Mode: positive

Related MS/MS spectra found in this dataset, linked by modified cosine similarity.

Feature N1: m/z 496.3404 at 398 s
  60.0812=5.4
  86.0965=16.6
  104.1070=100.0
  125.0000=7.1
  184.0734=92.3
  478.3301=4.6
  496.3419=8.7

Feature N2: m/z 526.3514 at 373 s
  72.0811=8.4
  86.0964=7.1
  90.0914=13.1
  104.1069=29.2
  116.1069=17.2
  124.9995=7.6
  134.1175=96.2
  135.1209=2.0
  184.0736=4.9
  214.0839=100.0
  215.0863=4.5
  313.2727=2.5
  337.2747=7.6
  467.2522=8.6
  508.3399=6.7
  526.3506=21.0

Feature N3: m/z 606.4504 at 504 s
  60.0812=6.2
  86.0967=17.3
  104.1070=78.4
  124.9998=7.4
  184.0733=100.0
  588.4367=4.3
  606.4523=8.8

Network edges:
N3 - N1: 110.1100 (+C8H14)
N2 - N1: 30.0110 (+CH2O)

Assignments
N3: lysophosphatidylcholine; LPC 24:1; C32H64NO7P; [M+H]+.
N1: Level 3: LPC 16:0 | C24H50NO7P | [M+H]+.
N2: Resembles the [M]+ spectrum of LPC 16:0 (m/z 496.3398); the precursor differs by +CH2O. That gives C25H53NO8P+. Treat the relationship as a lead only.
